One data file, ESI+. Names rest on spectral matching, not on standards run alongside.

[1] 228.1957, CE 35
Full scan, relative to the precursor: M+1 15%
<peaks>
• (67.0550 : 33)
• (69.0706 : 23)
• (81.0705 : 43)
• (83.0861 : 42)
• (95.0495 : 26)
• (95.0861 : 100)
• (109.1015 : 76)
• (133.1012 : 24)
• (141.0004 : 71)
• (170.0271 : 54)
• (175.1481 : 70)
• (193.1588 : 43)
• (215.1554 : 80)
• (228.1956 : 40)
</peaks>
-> The ion is C13H26NO2+. tR 210 s.
Peaks:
m/z 228.1956 precursor
m/z 193.1588 C13H21O+ (loss of H2O + NH3)
m/z 175.1481 C13H19+ (loss of 2 H2O + NH3)
m/z 133.1012 C10H13+ (loss of C3H13NO2)
m/z 109.1015 C8H13+
m/z 95.0861 C7H11+
m/z 95.0495 C6H7O+
m/z 83.0861 C6H11+
m/z 81.0705 C6H9+
m/z 69.0706 C5H9+
m/z 67.0550 C5H7+

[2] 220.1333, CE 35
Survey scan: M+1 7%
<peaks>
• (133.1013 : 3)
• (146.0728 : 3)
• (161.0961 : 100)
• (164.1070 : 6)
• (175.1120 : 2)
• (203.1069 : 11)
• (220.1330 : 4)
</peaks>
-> The ion is C13H18NO2+. tR 212 s.
Peaks:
m/z 220.1330 precursor
m/z 203.1069 C13H15O2+ (loss of NH3)
m/z 164.1070 C10H14NO+ (loss of C3H4O)
m/z 161.0961 C11H13O+ (loss of C2H5NO)

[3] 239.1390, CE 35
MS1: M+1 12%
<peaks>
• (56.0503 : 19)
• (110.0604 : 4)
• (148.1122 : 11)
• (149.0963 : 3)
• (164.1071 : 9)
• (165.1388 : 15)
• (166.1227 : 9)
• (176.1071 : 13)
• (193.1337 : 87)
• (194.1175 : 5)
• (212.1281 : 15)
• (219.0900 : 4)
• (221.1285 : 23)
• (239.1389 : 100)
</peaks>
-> The ion is C12H19N2O3+. tR 214 s.
Peaks:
m/z 239.1389 precursor
m/z 221.1285 C12H17N2O2+ (loss of H2O)
m/z 212.1281 C11H18NO3+ (loss of HCN)
m/z 194.1175 C11H16NO2+ (loss of CH3NO)
m/z 193.1337 C11H17N2O+ (loss of CH2O2)
m/z 176.1071 C11H14NO+ (loss of CH5NO2)
m/z 166.1227 C10H16NO+ (loss of C2H3NO2)
m/z 165.1388 C10H17N2+ (loss of C2H2O3)
m/z 164.1071 C10H14NO+ (loss of C2H5NO2)
m/z 148.1122 C10H14N+ (loss of C2H5NO3)
m/z 110.0604 C6H8NO+
m/z 56.0503 C3H6N+
Possible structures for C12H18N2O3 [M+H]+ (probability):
4% O=C(O)C1C2CNCC(C2)C2CCCC(=O)N21
4% 2-amino-6-(2-formyl-5-methylpyrrol-1-yl)hexanoic acid, Cc1ccc(C=O)n1CCCCC(N)C(=O)O (in silico)
3% O=C(O)C1CC2(CN1)CC1(CCCC1)NC2=O
89% other

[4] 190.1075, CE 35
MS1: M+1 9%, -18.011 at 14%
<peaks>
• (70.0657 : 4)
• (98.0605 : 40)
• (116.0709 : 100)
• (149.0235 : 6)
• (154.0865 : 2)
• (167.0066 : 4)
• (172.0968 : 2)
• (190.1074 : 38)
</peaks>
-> The ion is C8H16NO4+. Likely class: Carboxylic acids and derivatives. tR 214 s.
Peaks:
m/z 190.1074 precursor
m/z 116.0709 C5H10NO2+ (loss of C3H6O2)
m/z 98.0605 C5H8NO+ (loss of C3H8O3)

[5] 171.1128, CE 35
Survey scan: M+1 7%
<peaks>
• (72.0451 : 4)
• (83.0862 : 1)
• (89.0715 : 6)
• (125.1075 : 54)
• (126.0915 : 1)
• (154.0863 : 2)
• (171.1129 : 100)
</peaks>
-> Ion C8H15N2O2+, likely [M+H]+ of C8H14N2O2; structure open. tR 215 s.
Peaks:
m/z 171.1129 precursor
m/z 125.1075 C7H13N2+ (loss of CH2O2)
m/z 89.0715 C3H9N2O+ (loss of C5H6O)
m/z 72.0451 C3H6NO+ (loss of C5H9NO)

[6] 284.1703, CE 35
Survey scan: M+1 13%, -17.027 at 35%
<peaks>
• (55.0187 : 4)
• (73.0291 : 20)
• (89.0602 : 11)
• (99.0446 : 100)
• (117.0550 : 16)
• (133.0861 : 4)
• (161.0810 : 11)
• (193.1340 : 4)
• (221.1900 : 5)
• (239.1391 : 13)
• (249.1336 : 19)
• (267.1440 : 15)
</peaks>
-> Ion C11H26NO7+, likely [M+NH4]+ of C11H22O7; structure open. tR 216 s.
Peaks:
m/z 267.1440 C11H23O7+ (loss of NH3)
m/z 249.1336 C11H21O6+ (loss of H2O + NH3)
m/z 117.0550 C5H9O3+
m/z 99.0446 C5H7O2+
m/z 89.0602 C4H9O2+
m/z 73.0291 C3H5O2+
m/z 55.0187 C3H3O+
Possible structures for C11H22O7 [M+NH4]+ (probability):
10% O=C(O)CCOCCOCCOCCOCCO (in silico)
5% O=C(CCOCCOCCOCCO)OCCO (in silico)
85% other

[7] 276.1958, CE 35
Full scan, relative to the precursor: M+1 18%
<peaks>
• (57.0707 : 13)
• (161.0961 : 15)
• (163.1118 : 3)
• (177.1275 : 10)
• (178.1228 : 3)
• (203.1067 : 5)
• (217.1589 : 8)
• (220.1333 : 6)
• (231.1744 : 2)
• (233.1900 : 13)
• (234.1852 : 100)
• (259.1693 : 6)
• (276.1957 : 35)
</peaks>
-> The ion is C17H26NO2+. tR 218 s.
Peaks:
m/z 276.1957 precursor
m/z 259.1693 C17H23O2+ (loss of NH3)
m/z 234.1852 C15H24NO+ (loss of C2H2O)
m/z 233.1900 C16H25O+ (loss of HNCO)
m/z 220.1333 C13H18NO2+ (loss of C4H8)
m/z 217.1589 C15H21O+ (loss of C2H5NO)
m/z 203.1067 C13H15O2+ (loss of C4H11N)
m/z 177.1275 C12H17O+ (loss of C5H9NO)
m/z 161.0961 C11H13O+
m/z 57.0707 C4H9+
Possible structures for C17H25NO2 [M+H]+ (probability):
10% CC(C)(C)c1cc(C2CC(=O)N2)cc(C(C)(C)C)c1O (in silico)
3% 3-(3,5-ditert-butyl-2-hydroxyphenyl)prop-2-enamide, CC(C)(C)c1cc(C=CC(N)=O)c(O)c(C(C)(C)C)c1
87% other

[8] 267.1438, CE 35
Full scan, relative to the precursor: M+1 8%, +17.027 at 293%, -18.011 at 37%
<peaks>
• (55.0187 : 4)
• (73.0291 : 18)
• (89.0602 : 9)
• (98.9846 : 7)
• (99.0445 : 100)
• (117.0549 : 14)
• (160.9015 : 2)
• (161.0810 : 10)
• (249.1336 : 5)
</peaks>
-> Ion C11H23O7+, likely [M+H]+ of C11H22O7; structure open. tR 219 s.
Peaks:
m/z 249.1336 C11H21O6+ (loss of H2O)
m/z 161.0810 C7H13O4+
m/z 117.0549 C5H9O3+
m/z 99.0445 C5H7O2+
m/z 89.0602 C4H9O2+
m/z 73.0291 C3H5O2+
Possible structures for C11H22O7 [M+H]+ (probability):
4% O=C(O)CCOCCOCCOCCOCCO (in silico)
3% O=C(CCO)OCCOCCOCCOCCO (in silico)
3% O=C(CCOCCO)OCCOCCOCCO (in silico)
90% other

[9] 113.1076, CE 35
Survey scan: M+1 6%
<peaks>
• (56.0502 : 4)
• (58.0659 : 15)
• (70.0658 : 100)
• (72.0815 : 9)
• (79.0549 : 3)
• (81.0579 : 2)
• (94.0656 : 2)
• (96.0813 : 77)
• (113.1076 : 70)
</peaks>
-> Ion C6H13N2+, likely [M+H]+ of C6H12N2; structure open. tR 220 s.
Peaks:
m/z 113.1076 precursor
m/z 96.0813 C6H10N+ (loss of NH3)
m/z 72.0815 C4H10N+ (loss of C2H3N)
m/z 70.0658 C4H8N+ (loss of C2H5N)
m/z 58.0659 C3H8N+ (loss of C3H5N)

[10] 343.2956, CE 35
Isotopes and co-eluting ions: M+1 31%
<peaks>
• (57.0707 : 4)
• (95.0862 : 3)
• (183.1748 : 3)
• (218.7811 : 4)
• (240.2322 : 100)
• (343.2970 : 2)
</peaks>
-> [M]+, C19H39N2O3, CCCCCCCCCCCC(=O)NCCC[N+](C)(C)CC(=O)O, Lauramidopropyl betaine [level 2] Chain isomers are possible. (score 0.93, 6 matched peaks). tR 220 s.
Peaks:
m/z 343.2970 precursor
m/z 240.2322 C15H30NO+
m/z 95.0862 C7H11+
m/z 57.0707 C4H9+

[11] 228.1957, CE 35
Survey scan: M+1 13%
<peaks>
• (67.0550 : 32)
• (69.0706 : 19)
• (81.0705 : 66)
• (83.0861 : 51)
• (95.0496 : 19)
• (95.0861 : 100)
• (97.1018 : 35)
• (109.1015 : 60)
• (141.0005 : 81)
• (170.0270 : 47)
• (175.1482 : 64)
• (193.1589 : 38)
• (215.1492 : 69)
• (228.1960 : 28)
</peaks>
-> The ion is C13H26NO2+. tR 222 s.
Peaks:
m/z 228.1960 precursor
m/z 193.1589 C13H21O+ (loss of H2O + NH3)
m/z 175.1482 C13H19+ (loss of 2 H2O + NH3)
m/z 109.1015 C8H13+
m/z 97.1018 C7H13+
m/z 95.0861 C7H11+
m/z 95.0496 C6H7O+
m/z 83.0861 C6H11+
m/z 81.0705 C6H9+
m/z 69.0706 C5H9+
m/z 67.0550 C5H7+

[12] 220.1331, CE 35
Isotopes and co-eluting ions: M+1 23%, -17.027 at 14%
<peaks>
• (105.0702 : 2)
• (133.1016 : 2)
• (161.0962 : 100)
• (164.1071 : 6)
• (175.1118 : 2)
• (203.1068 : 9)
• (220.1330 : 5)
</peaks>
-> The ion is C13H18NO2+. tR 224 s.
Peaks:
m/z 220.1330 precursor
m/z 203.1068 C13H15O2+ (loss of NH3)
m/z 164.1071 C10H14NO+ (loss of C3H4O)
m/z 161.0962 C11H13O+ (loss of C2H5NO)

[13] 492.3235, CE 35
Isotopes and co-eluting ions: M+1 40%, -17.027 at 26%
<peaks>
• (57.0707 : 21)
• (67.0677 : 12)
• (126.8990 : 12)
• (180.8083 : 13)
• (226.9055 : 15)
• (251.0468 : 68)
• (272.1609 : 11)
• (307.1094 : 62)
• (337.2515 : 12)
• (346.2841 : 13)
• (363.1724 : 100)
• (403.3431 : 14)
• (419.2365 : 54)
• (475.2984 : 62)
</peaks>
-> Ion C28H47NO4P+, likely [M+NH4]+ of C28H43O4P; structure open. tR 224 s.
Peaks:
m/z 475.2984 C28H44O4P+ (loss of NH3)
m/z 419.2365 C24H36O4P+ (loss of C4H11N)
m/z 363.1724 C20H28O4P+
m/z 337.2515 C17H38O4P+
m/z 307.1094 C16H20O4P+
m/z 251.0468 C12H12O4P+
m/z 57.0707 C4H9+
Possible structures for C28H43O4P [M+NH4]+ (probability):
53% bis(2,4-ditert-butylphenyl) hydrogen phosphate, CC(C)(C)c1ccc(OP(=O)(O)Oc2ccc(C(C)(C)C)cc2C(C)(C)C)c(C(C)(C)C)c1
4% bis(2,6-ditert-butylphenyl) hydrogen phosphate, CC(C)(C)c1cccc(C(C)(C)C)c1OP(=O)(O)Oc1c(C(C)(C)C)cccc1C(C)(C)C
3% bis(3,5-ditert-butylphenyl) hydrogen phosphate, CC(C)(C)c1cc(OP(=O)(O)Oc2cc(C(C)(C)C)cc(C(C)(C)C)c2)cc(C(C)(C)C)c1
40% other

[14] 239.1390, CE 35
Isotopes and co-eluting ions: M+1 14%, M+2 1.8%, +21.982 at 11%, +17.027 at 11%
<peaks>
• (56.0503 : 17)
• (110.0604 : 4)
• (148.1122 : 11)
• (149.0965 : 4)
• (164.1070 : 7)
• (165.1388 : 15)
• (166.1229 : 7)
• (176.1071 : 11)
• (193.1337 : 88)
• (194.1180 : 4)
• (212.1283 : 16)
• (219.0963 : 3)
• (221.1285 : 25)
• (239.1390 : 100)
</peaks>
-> The ion is C12H19N2O3+. tR 226 s.
Peaks:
m/z 239.1390 precursor
m/z 221.1285 C12H17N2O2+ (loss of H2O)
m/z 212.1283 C11H18NO3+ (loss of HCN)
m/z 194.1180 C11H16NO2+ (loss of CH3NO)
m/z 193.1337 C11H17N2O+ (loss of CH2O2)
m/z 176.1071 C11H14NO+ (loss of CH5NO2)
m/z 166.1229 C10H16NO+ (loss of C2H3NO2)
m/z 165.1388 C10H17N2+ (loss of C2H2O3)
m/z 164.1070 C10H14NO+ (loss of C2H5NO2)
m/z 149.0965 C10H13O+ (loss of C2H6N2O2)
m/z 148.1122 C10H14N+ (loss of C2H5NO3)
m/z 110.0604 C6H8NO+
m/z 56.0503 C3H6N+

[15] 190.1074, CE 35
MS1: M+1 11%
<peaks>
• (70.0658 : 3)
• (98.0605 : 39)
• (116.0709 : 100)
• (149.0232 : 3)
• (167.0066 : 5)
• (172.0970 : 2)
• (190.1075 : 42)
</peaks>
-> The ion is C8H16NO4+. Likely class: Carboxylic acids and derivatives. tR 226 s.
Peaks:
m/z 190.1075 precursor
m/z 116.0709 C5H10NO2+ (loss of C3H6O2)
m/z 98.0605 C5H8NO+ (loss of C3H8O3)

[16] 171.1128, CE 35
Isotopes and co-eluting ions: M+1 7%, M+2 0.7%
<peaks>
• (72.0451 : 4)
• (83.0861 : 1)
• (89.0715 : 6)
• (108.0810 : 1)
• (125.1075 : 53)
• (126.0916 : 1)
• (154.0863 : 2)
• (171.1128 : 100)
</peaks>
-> Ion C8H15N2O2+, likely [M+H]+ of C8H14N2O2; structure open. Likely class: Carboxylic acids and derivatives. tR 227 s.
Peaks:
m/z 171.1128 precursor
m/z 125.1075 C7H13N2+ (loss of CH2O2)
m/z 89.0715 C3H9N2O+ (loss of C5H6O)
m/z 72.0451 C3H6NO+ (loss of C5H9NO)

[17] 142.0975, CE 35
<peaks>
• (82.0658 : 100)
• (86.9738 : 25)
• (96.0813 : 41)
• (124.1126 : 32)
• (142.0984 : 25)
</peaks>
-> The ion is C6H12N3O+. tR 228 s.
Peaks:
m/z 142.0984 precursor
m/z 82.0658 C5H8N+ (loss of CH4N2O)
Possible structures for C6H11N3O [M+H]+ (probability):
31% 1-oxa-2,8,10-triazaspiro[4.5]dec-2-ene, C1=NOC2(C1)CCNCN2
69% other

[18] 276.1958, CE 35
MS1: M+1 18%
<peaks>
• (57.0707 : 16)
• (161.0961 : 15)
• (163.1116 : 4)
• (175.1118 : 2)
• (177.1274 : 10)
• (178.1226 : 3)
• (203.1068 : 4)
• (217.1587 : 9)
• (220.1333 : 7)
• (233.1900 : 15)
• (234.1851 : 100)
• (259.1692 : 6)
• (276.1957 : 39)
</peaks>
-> The ion is C17H26NO2+. tR 230 s.
Peaks:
m/z 276.1957 precursor
m/z 259.1692 C17H23O2+ (loss of NH3)
m/z 234.1851 C15H24NO+ (loss of C2H2O)
m/z 233.1900 C16H25O+ (loss of HNCO)
m/z 220.1333 C13H18NO2+ (loss of C4H8)
m/z 217.1587 C15H21O+ (loss of C2H5NO)
m/z 203.1068 C13H15O2+ (loss of C4H11N)
m/z 177.1274 C12H17O+ (loss of C5H9NO)
m/z 161.0961 C11H13O+
m/z 57.0707 C4H9+
Possible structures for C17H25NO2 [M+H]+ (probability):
10% CC(C)(C)c1cc(C2CC(=O)N2)cc(C(C)(C)C)c1O (in silico)
3% 3-(3,5-ditert-butyl-2-hydroxyphenyl)prop-2-enamide, CC(C)(C)c1cc(C=CC(N)=O)c(O)c(C(C)(C)C)c1
87% other

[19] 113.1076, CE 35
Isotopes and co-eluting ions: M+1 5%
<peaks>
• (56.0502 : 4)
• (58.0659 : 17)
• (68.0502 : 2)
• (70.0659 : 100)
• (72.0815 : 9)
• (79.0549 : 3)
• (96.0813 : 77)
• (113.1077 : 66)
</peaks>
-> Ion C6H13N2+, likely [M+H]+ of C6H12N2; structure open. tR 232 s.
Peaks:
m/z 113.1077 precursor
m/z 96.0813 C6H10N+ (loss of NH3)
m/z 72.0815 C4H10N+ (loss of C2H3N)
m/z 70.0659 C4H8N+ (loss of C2H5N)
m/z 58.0659 C3H8N+ (loss of C3H5N)

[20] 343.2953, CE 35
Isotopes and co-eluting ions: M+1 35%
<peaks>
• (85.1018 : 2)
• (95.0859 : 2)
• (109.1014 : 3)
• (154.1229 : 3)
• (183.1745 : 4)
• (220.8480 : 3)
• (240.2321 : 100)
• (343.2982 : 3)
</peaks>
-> [M]+, C19H39N2O3, CCCCCCCCCCCC(=O)NCCC[N+](C)(C)CC(=O)O, Lauramidopropyl betaine [level 2] Chain, branch and double-bond positions are not determined. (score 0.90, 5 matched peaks). tR 232 s.
Peaks:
m/z 343.2982 precursor
m/z 240.2321 C15H30NO+
m/z 109.1014 C8H13+
m/z 95.0859 C7H11+
m/z 85.1018 C6H13+

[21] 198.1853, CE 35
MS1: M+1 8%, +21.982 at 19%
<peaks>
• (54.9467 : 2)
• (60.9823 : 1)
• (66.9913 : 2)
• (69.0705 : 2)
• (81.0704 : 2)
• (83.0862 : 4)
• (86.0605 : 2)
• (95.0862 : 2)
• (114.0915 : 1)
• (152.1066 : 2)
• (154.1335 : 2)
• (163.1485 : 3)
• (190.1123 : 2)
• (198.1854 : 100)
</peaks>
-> The ion is C12H24NO+. tR 232 s.
Peaks:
m/z 198.1854 precursor
m/z 163.1485 C12H19+ (loss of H2O + NH3)
m/z 114.0915 C6H12NO+ (loss of C6H12)
m/z 95.0862 C7H11+
m/z 86.0605 C4H8NO+
m/z 83.0862 C6H11+
m/z 81.0704 C6H9+
m/z 69.0705 C5H9+
Possible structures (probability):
11% 4-(2,2,3-trimethylcyclopentyl)butanamide, CC1CCC(CCCC(N)=O)C1(C)C as [M+H]+
9% Azacyclotridecan-2-one, O=C1CCCCCCCCCCCN1 as [M+H]+
8% 12-Aminododecanoic acid, NCCCCCCCCCCCC(=O)O as [M+H-H2O]+
72% other

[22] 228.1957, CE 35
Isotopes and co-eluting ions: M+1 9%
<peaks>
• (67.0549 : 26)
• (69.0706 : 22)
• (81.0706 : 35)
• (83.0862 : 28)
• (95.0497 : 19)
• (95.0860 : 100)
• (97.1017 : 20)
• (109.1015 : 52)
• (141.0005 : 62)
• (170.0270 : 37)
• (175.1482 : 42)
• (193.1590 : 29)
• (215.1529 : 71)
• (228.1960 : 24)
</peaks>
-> The ion is C13H26NO2+. tR 233 s.
Peaks:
m/z 228.1960 precursor
m/z 193.1590 C13H21O+ (loss of H2O + NH3)
m/z 175.1482 C13H19+ (loss of 2 H2O + NH3)
m/z 109.1015 C8H13+
m/z 97.1017 C7H13+
m/z 95.0860 C7H11+
m/z 95.0497 C6H7O+
m/z 83.0862 C6H11+
m/z 81.0706 C6H9+
m/z 69.0706 C5H9+
m/z 67.0549 C5H7+

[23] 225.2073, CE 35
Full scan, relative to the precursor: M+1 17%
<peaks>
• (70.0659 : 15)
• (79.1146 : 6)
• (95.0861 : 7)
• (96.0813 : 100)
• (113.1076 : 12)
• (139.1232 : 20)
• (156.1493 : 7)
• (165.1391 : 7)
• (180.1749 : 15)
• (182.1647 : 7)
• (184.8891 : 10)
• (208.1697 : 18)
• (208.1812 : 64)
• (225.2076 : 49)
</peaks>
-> Ion C12H25N4+, likely [M+H]+ of C12H24N4; structure open. tR 234 s.
Peaks:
m/z 225.2076 precursor
m/z 208.1812 C12H22N3+ (loss of NH3)
m/z 165.1391 C10H17N2+ (loss of C2H8N2)
m/z 156.1493 C8H18N3+ (loss of C4H7N)
m/z 139.1232 C8H15N2+ (loss of C4H10N2)
m/z 113.1076 C6H13N2+
m/z 96.0813 C6H10N+
m/z 95.0861 C7H11+
m/z 70.0659 C4H8N+
Possible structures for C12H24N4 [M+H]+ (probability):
14% CC1CC2NC(C)NC3NC(C)CC(N1)C23
10% 5,12-dimethyl-1,4,8,11-tetrazacyclotetradeca-4,11-diene, CC1=NCCNCCC(C)=NCCNCC1
4% CC1CC2NC(C)CC3NC(C)CC(N1)N32
72% other

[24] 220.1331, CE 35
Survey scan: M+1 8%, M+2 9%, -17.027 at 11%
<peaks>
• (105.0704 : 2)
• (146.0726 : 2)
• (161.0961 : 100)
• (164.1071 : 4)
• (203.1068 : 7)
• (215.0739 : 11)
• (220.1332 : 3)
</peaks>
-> The ion is C13H18NO2+. tR 235 s.
Peaks:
m/z 220.1332 precursor
m/z 203.1068 C13H15O2+ (loss of NH3)
m/z 164.1071 C10H14NO+ (loss of C3H4O)
m/z 161.0961 C11H13O+ (loss of C2H5NO)

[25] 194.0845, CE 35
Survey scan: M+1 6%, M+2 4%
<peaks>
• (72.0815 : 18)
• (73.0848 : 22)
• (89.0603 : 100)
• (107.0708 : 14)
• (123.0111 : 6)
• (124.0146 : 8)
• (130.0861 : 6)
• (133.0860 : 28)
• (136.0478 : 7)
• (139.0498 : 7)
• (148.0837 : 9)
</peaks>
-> The ion is C7H16NO3S+. tR 236 s.
Peaks:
m/z 133.0860 C6H13O3+ (loss of CH3NS)
m/z 130.0861 C6H12NO2+ (loss of CH4OS)
m/z 123.0111 C3H7O3S+ (loss of C4H9N)
m/z 107.0708 C4H11O3+ (loss of C3H5NS)
m/z 89.0603 C4H9O2+
m/z 72.0815 C4H10N+

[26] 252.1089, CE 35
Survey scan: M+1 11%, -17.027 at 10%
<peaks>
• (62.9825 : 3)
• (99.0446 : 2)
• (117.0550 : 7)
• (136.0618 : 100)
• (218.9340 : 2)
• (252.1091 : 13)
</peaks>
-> [M+H]+ of Deoxyadenosine (C10H13N5O3); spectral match. Nc1ncnc2c1ncn2C1CC(O)C(CO)O1 Regioisomers cannot be ruled out by MS2. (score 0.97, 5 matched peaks). tR 236 s.
Peaks:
m/z 252.1091 precursor
m/z 136.0618 C5H6N5+ protonated adenine
m/z 117.0550 C5H9O3+ from *C1CC(O)C(CO)O1
m/z 99.0446 C5H7O2+

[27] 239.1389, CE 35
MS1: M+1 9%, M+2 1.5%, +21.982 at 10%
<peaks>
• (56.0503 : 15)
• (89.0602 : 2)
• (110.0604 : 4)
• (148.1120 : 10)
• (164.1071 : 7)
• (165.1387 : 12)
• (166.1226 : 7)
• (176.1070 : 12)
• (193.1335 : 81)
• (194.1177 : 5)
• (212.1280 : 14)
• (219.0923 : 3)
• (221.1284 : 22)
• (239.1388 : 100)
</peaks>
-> The ion is C12H19N2O3+. Likely class: Carboxylic acids and derivatives. tR 238 s.
Peaks:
m/z 239.1388 precursor
m/z 221.1284 C12H17N2O2+ (loss of H2O)
m/z 212.1280 C11H18NO3+ (loss of HCN)
m/z 194.1177 C11H16NO2+ (loss of CH3NO)
m/z 193.1335 C11H17N2O+ (loss of CH2O2)
m/z 176.1070 C11H14NO+ (loss of CH5NO2)
m/z 166.1226 C10H16NO+ (loss of C2H3NO2)
m/z 165.1387 C10H17N2+ (loss of C2H2O3)
m/z 164.1071 C10H14NO+ (loss of C2H5NO2)
m/z 148.1120 C10H14N+ (loss of C2H5NO3)
m/z 110.0604 C6H8NO+
m/z 56.0503 C3H6N+

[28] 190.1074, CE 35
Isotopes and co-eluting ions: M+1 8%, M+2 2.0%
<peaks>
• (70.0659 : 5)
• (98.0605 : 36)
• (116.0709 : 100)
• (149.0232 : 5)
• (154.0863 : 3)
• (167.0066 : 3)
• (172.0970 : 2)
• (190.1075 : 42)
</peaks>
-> The ion is C8H16NO4+. Likely class: Carboxylic acids and derivatives. tR 238 s.
Peaks:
m/z 190.1075 precursor
m/z 116.0709 C5H10NO2+ (loss of C3H6O2)
m/z 98.0605 C5H8NO+ (loss of C3H8O3)
m/z 70.0659 C4H8N+

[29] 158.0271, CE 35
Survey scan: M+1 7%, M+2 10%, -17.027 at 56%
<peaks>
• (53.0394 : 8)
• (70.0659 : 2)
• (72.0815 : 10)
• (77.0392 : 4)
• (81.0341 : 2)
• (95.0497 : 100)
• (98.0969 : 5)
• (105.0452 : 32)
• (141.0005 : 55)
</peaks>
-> The ion is C6H8NO2S+. tR 238 s.
Peaks:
m/z 141.0005 C6H5O2S+ (loss of NH3)
m/z 95.0497 C6H7O+ (loss of HNOS)
m/z 77.0392 C6H5+ (loss of H3NO2S)
m/z 53.0394 C4H5+

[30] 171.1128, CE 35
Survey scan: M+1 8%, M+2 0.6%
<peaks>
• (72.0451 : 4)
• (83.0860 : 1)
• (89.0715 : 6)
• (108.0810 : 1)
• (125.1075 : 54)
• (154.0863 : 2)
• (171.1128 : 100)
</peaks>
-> The ion is C8H15N2O2+. tR 239 s.
Peaks:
m/z 171.1128 precursor
m/z 125.1075 C7H13N2+ (loss of CH2O2)
m/z 89.0715 C3H9N2O+ (loss of C5H6O)
m/z 72.0451 C3H6NO+ (loss of C5H9NO)

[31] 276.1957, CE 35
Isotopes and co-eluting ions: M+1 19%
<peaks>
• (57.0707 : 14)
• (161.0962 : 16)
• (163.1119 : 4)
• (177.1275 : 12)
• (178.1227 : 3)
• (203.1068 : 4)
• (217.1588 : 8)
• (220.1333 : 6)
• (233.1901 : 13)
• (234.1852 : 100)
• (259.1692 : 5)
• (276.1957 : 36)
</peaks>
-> The ion is C17H26NO2+. tR 242 s.
Peaks:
m/z 276.1957 precursor
m/z 259.1692 C17H23O2+ (loss of NH3)
m/z 234.1852 C15H24NO+ (loss of C2H2O)
m/z 233.1901 C16H25O+ (loss of HNCO)
m/z 220.1333 C13H18NO2+ (loss of C4H8)
m/z 217.1588 C15H21O+ (loss of C2H5NO)
m/z 203.1068 C13H15O2+ (loss of C4H11N)
m/z 177.1275 C12H17O+ (loss of C5H9NO)
m/z 161.0962 C11H13O+
m/z 57.0707 C4H9+
Possible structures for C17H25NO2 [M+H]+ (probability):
10% CC(C)(C)c1cc(C2CC(=O)N2)cc(C(C)(C)C)c1O (in silico)
3% 3-(3,5-ditert-butyl-2-hydroxyphenyl)prop-2-enamide, CC(C)(C)c1cc(C=CC(N)=O)c(O)c(C(C)(C)C)c1
87% other

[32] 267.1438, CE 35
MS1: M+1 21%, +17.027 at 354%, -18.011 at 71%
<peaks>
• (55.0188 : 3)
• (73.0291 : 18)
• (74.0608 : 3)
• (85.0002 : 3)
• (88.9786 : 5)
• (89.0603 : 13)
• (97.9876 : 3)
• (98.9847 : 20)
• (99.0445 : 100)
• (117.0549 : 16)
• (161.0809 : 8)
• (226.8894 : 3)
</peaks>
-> Ion C11H23O7+, likely [M+H]+ of C11H22O7; structure open. tR 243 s.
Peaks:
m/z 161.0809 C7H13O4+
m/z 117.0549 C5H9O3+
m/z 99.0445 C5H7O2+
m/z 89.0603 C4H9O2+
m/z 73.0291 C3H5O2+
Possible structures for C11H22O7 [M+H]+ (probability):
4% O=C(O)CCOCCOCCOCCOCCO (in silico)
3% O=C(CCO)OCCOCCOCCOCCO (in silico)
3% O=C(CCOCCO)OCCOCCOCCO (in silico)
90% other

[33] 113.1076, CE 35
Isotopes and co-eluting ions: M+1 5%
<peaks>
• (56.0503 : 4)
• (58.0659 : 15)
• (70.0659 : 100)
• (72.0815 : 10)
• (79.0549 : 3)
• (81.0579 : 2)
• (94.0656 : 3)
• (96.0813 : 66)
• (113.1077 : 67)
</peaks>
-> Ion C6H13N2+, likely [M+H]+ of C6H12N2; structure open. tR 243 s.
Peaks:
m/z 113.1077 precursor
m/z 96.0813 C6H10N+ (loss of NH3)
m/z 72.0815 C4H10N+ (loss of C2H3N)
m/z 70.0659 C4H8N+ (loss of C2H5N)
m/z 58.0659 C3H8N+ (loss of C3H5N)

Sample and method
Acquired on: Q Exactive
Study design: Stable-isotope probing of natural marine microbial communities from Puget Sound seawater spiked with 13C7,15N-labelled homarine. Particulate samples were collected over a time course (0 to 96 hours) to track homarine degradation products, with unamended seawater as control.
Dose: 90 nM
Latitude and longitude as deposited: 48.15 N, 123.01 W
Treatment: 13C7,15N-labelled homarine
Material: marine particulate matter on filter
Method: HILIC positive mode DDA
Setting: Puget Sound seawater, 8 m depth, summer
Time: 24 hours
Project: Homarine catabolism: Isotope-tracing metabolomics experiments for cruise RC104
